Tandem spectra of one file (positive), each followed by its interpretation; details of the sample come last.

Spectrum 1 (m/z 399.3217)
86.0594 (72) C4H8NO+
93.0699 (81) C7H9+
171.1198 (96)
334.2761 (118) C21H36NO2+
363.3024 (349) C22H39N2O2+
364.2828 (107) C22H38NO3+
379.3024 (84)
380.3045 (72)
381.3109 (999) C22H41N2O3+
382.3174 (145)
397.2160 (100)
397.2558 (224)
397.3096 (373)
399.3253 (336) precursor
Tentative composition C22H43N2O4+. Confidence 0.59. Eluted at 5.1 min.

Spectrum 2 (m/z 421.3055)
114.0901 (62)
131.1193 (58) C6H15N2O+
149.0969 (52) C10H13O+
163.0762 (57) C10H11O2+
171.1172 (50) C13H15+
189.0931 (52)
245.1935 (60)
273.1878 (98) C18H25O2+
361.2896 (51)
403.2956 (999) C24H39N2O3+
404.3004 (267)
405.3097 (75)
419.2724 (85)
421.3032 (131) precursor
Ion formula C24H41N2O4+; adduct and structure open. Confidence 0.95. Eluted at 6.2 min.

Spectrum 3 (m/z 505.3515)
133.1029 (172)
145.1011 (164) C11H13+
159.1184 (150) C12H15+
171.1172 (197) C13H15+
175.1507 (258)
185.1331 (202) C14H17+
355.2644 (999) C24H35O2+
356.2650 (195)
373.2735 (529) C24H37O3+
408.3111 (223)
451.3188 (169) C30H43O3+
469.3329 (669) C30H45O4+
487.3394 (266) C30H47O5+
503.3044 (245)
Ion formula C30H49O6+; adduct and structure open. Confidence 0.97. Eluted at 4.7 min.

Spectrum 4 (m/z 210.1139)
86.0917 (28)
96.0446 (89) C5H6NO+
119.0469 (31)
120.0796 (28)
136.0772 (176) C8H10NO+
150.0929 (18) C9H12NO+
151.0733 (27)
162.0545 (27) C9H8NO2+
163.0576 (103)
164.0624 (30)
182.0457 (25)
191.0841 (21)
193.0872 (93) C11H13O3+
210.1138 (999) precursor
Likely formula C11H15NO3 ([M+H]+, ion C11H16NO3+). Confidence 0.92. Eluted at 2.0 min.
Ranked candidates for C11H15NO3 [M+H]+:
Tyrosine ethyl ester, CCOC(=O)C(N)Cc1ccc(O)cc1 (26%)
not listed (74%)

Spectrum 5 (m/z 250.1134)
98.0594 (9)
100.8709 (8)
125.0393 (7)
134.0467 (75) C5H4N5+
135.1098 (8)
165.0259 (15)
182.0510 (344) C6H8N5S+
183.0514 (47)
184.0580 (8)
194.0489 (23) C7H8N5S+
195.1136 (10)
204.1341 (10)
216.1248 (10)
250.1128 (999) precursor
Likely formula C11H15N5S ([M+H]+, ion C11H16N5S+). Class: Imidazopyrimidines. Confidence 0.94. Eluted at 4.5 min.
Ranked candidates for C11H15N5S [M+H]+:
N-(3-methylbut-2-enyl)-2-methylsulfanyl-7H-purin-6-amine, CSc1nc(NCC=C(C)C)c2[nH]cnc2n1 (34%)
not listed (66%)

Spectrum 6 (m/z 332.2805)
81.0681 (226)
95.0842 (157)
97.1008 (91) C7H13+
109.1003 (188) C8H13+
123.1176 (178) C9H15+
137.1326 (94) C10H17+
173.1187 (149) C9H17O3+
243.2121 (106) C18H27+
261.2230 (202) C18H29O+
279.2334 (999) C18H31O2+
280.2357 (212)
297.2423 (631) C18H33O3+
298.2445 (119)
315.2559 (118) C18H35O4+
Likely formula C18H34O4 ([M+NH4]+, ion C18H38NO4+). Confidence 0.97. Eluted at 6.1 min.

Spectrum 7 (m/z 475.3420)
119.0867 (256) C9H11+
147.1176 (242) C11H15+
149.1337 (316) C11H17+
175.1492 (433) C13H19+
187.1496 (615) C14H19+
189.1647 (244) C14H21+
201.1633 (308) C15H21+
233.1553 (335) C15H21O2+
247.1717 (294) C16H23O2+
421.3125 (366) C29H41O2+
439.3247 (470) C29H43O3+
457.3304 (596) C29H45O4+
458.3339 (249)
475.3424 (999) precursor
Likely formula C29H46O5 ([M+H]+, ion C29H47O5+). Confidence 0.95. Eluted at 6.2 min.

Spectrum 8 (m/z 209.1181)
111.0858 (138)
121.1011 (999) C9H13+
133.1016 (390) C10H13+
147.1151 (368)
149.0974 (172) C10H13O+
150.1026 (122)
151.0710 (161)
151.1114 (429) C10H15O+
163.0493 (149)
163.1139 (325)
168.0472 (130)
191.1077 (459) C12H15O2+
193.1239 (203)
209.1184 (513) precursor
Ion formula C12H17O3+; adduct and structure open. Confidence 0.99. Eluted at 2.6 min.

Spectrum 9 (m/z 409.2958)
135.1181 (85)
147.1172 (98) C11H15+
159.1176 (197) C12H15+
319.2436 (82) C24H31+
337.2535 (123) C24H33O+
353.2474 (210)
355.2652 (999) C24H35O2+
356.2669 (176)
371.2568 (184)
373.2760 (843) C24H37O3+
374.2758 (173)
389.2685 (144)
391.2884 (123) C24H39O4+
407.2878 (99)
Tentative: Muricholic acid (C24H40O5, [M+H]+), CC(CCC(=O)O)C1CCC2C3C(O)C(O)C4CC(O)CCC4(C)C3CCC12C, or a close isomer. Eluted at 5.4 min.

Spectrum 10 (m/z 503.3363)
121.1013 (334) C9H13+
133.1010 (275) C10H13+
145.1004 (250) C11H13+
159.1171 (345) C12H15+
173.1318 (322) C13H17+
201.1672 (320)
421.3092 (269) C29H41O2+
439.3251 (305) C29H43O3+
449.3011 (342)
464.2864 (300)
467.3164 (590) C30H43O4+
485.3252 (999) C30H45O5+
501.3206 (469)
503.3356 (665) precursor
Ion formula C30H47O6+; adduct and structure open. Confidence 0.96. Eluted at 5.2 min.

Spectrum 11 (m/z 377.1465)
86.0958 (24)
116.0712 (27)
172.0875 (87) C10H10N3+
198.0655 (49) C11H8N3O+
200.0814 (32) C11H10N3O+
200.1292 (31)
216.0773 (57)
243.0884 (476)
244.0950 (57)
359.1342 (19) C17H19N4O5+
359.2108 (22)
375.1670 (24)
375.2148 (42)
377.1465 (999) precursor
Tentative: Riboflavin (C17H20N4O6, [M+H]+), Cc1cc2nc3c(O)nc(=O)nc-3n(CC(O)C(O)C(O)CO)c2cc1C, or a close isomer. Eluted at 2.4 min.

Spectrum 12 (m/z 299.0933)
107.0484 (999) C7H7O+
108.0512 (99)
187.0403 (115) C11H7O3+
189.0584 (114)
193.0517 (151)
199.0913 (92)
205.0496 (115) C11H9O4+
239.0735 (220)
253.0850 (282) C16H13O3+
255.1088 (86)
281.0803 (453) C17H13O4+
297.1086 (108)
297.1836 (119)
299.0937 (953) precursor
Ion formula C17H15O5+; adduct and structure open. Class: Phenols. Confidence 0.91. Eluted at 3.5 min.
Ranked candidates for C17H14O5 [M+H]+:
O=C1C=C(c2ccc(O)cc2O)C(Cc2ccc(O)cc2)O1 (44%)
O=C1OCC(Cc2cc(O)cc(O)c2)=C1c1ccc(O)cc1 (3%)
not listed (53%)

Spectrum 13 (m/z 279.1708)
84.0799 (89) C5H10N+
95.0825 (79)
101.0584 (103)
120.0804 (999) C8H10N+
121.0850 (86)
133.0619 (79) C4H9N2O3+
135.1179 (111) C10H15+
136.0616 (99)
156.0798 (101)
160.0792 (120)
188.1498 (79)
233.1668 (89) C14H21N2O+
277.2276 (81)
279.1749 (398)
Likely formula C15H22N2O3 ([M+H]+, ion C15H23N2O3+). Confidence 0.91. Eluted at 3.3 min.

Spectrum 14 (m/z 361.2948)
81.0681 (82)
95.0845 (108) C7H11+
121.1010 (83) C9H13+
137.1321 (112) C10H17+
147.1192 (90)
261.2210 (155) C18H29O+
279.2338 (999) C18H31O2+
280.2359 (114)
297.2433 (588) C18H33O3+
325.2763 (195) C20H37O3+
343.2861 (341) C20H39O4+
344.2875 (92)
359.2209 (138)
361.2963 (82) precursor
Likely formula C20H40O5 ([M+H]+, ion C20H41O5+). Class: Fatty Acyls. Confidence 0.96. Eluted at 6.2 min.
Ranked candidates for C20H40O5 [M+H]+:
12-ethoxy-9,13-dihydroxyoctadecanoic acid, CCCCCC(O)C(CCC(O)CCCCCCCC(=O)O)OCC (13%)
ethyl 9,10,18-trihydroxyoctadecanoate, CCOC(=O)CCCCCCCC(O)C(O)CCCCCCCCO (11%)
ethyl 9,10,12-trihydroxyoctadecanoate, CCCCCCC(O)CC(O)C(O)CCCCCCCC(=O)OCC (5%)
CCOC(CCCCCCCC(=O)O)C(O)CCCCCCCCO (in silico) (5%)
not listed (66%)

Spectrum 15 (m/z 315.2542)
81.0681 (198)
95.0848 (224) C7H11+
109.1013 (192) C8H13+
123.1176 (144) C9H15+
137.1327 (148) C10H17+
155.1059 (91)
173.1191 (155)
243.2129 (102) C18H27+
261.2216 (297) C18H29O+
279.2335 (999) C18H31O2+
280.2375 (208)
297.2419 (360) C18H33O3+
298.2481 (86)
315.2528 (112) precursor
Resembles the [M+H]+ spectrum of FA 18:2;O (m/z 297.2424); the precursor differs by +H2O. That gives C18H35O4+. The scaffold is a hypothesis. Eluted at 6.1 min.

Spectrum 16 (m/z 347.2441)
121.1001 (140) C9H13+
133.1009 (98) C10H13+
257.1935 (80)
265.2169 (77) C17H29O2+
275.2032 (455) C18H27O2+
276.2068 (78)
293.2117 (999) C18H29O3+
294.2149 (148)
309.2623 (153)
311.2248 (914) C18H31O4+
312.2285 (208)
328.2731 (72)
345.2083 (135)
345.2805 (102)
Likely formula C18H34O6 ([M+H]+, ion C18H35O6+). Class: Fatty Acyls. Confidence 0.95. Eluted at 4.7 min.
Ranked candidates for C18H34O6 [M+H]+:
Phloionic acid, O=C(O)CCCCCCCC(O)C(O)CCCCCCCC(=O)O (46%)
13-(2,3-dihydroxycyclopentyl)-6,7-dihydroxytridecanoic acid, O=C(O)CCCCC(O)C(O)CCCCCCC1CCC(O)C1O (3%)
not listed (51%)

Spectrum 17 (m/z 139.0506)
93.0448 (10) C5H5N2+
95.0427 (5)
95.0587 (15)
112.0396 (10) C5H6NO2+
120.0362 (5)
121.0396 (185) C6H5N2O+
121.0643 (10)
122.0235 (17) C6H4NO2+
122.0430 (12)
122.0666 (5)
123.0611 (10)
139.0505 (999) precursor
Likely formula C6H6N2O2 ([M+H]+, ion C6H7N2O2+). Confidence 0.96. Eluted at 0.3 min.
Ranked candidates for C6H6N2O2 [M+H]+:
Urocanic acid, O=C(O)C=Cc1cnc[nH]1 (47%)
2-aminonicotinic acid, Nc1ncccc1C(=O)O (5%)
4-aminonicotinic acid, Nc1ccncc1C(=O)O (3%)
not listed (45%)

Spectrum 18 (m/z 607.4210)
149.1317 (152) C11H17+
201.1628 (156) C15H21+
207.1725 (161)
357.2811 (132) C24H37O2+
409.3437 (144)
413.2379 (173)
421.3417 (178)
439.3552 (959) C30H47O2+
457.3688 (999) C30H49O3+
458.3712 (332)
553.3881 (132) C35H53O5+
589.4166 (145)
604.3531 (161)
605.3685 (255)
Ion formula C35H59O8+; adduct and structure open. Confidence 0.97. Eluted at 6.0 min.
Ranked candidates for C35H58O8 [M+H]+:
CC1(C)CC2C3=CCC4C5(C)CCC(O)C(C)(CO)C5CCC4(C)C3(C)CCC2(C)C(OC2OCC(O)C(O)C2O)C1O (14%)
CC1(C)CC2C3=CCC4C5(C)CCC(O)C(C)(C)C5CCC4(C)C3(C)CCC2(COC2OCC(O)C(O)C2O)C(O)C1O (4%)
not listed (82%)

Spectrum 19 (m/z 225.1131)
119.0859 (378) C9H11+
121.1006 (68) C9H13+
125.0595 (92) C7H9O2+
133.0971 (96)
137.0971 (112) C9H13O+
147.0806 (100) C10H11O+
161.0967 (285) C11H13O+
163.1124 (69) C11H15O+
165.0919 (440) C10H13O2+
179.1081 (999) C11H15O2+
180.1079 (95)
189.0926 (73) C12H13O2+
197.1146 (63)
207.1016 (141) C12H15O3+
Ion formula C12H17O4+; adduct and structure open. Confidence 1.00. Eluted at 2.7 min.

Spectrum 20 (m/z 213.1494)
79.0531 (43) C6H7+
93.0698 (30)
125.0595 (55) C7H9O2+
133.1009 (52) C10H13+
135.1180 (999) C10H15+
136.1201 (76)
149.1311 (39)
159.1166 (29)
177.1305 (171)
178.1293 (29)
192.1405 (28)
195.1390 (576) C12H19O2+
196.1443 (79)
213.1497 (379) precursor
Likely formula C12H20O3 ([M+H]+, ion C12H21O3+). Confidence 0.94. Eluted at 2.6 min.
Ranked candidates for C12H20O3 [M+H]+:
cucurbic acid, CCC=CCC1C(O)CCC1CC(=O)O (49%)
CCC=CCC1CCC(O)C1CC(=O)O (4%)
CCCCCC12OC(=O)CC1CCC2O (3%)
not listed (44%)

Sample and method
Species: Mus musculus
Mass spectrometer: maXis
Preparation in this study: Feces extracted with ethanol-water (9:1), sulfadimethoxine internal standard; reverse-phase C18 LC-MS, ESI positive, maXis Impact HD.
Antibiotics: none
Treatment: normal chow diet
Strain: C57Bl/6
Time: 6 months
Method: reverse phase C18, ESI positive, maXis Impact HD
Health: NASH, CD8KO
Extract: ethanol-water (9:1)
Material: feces
Genotype: Cd8a knockout
Title: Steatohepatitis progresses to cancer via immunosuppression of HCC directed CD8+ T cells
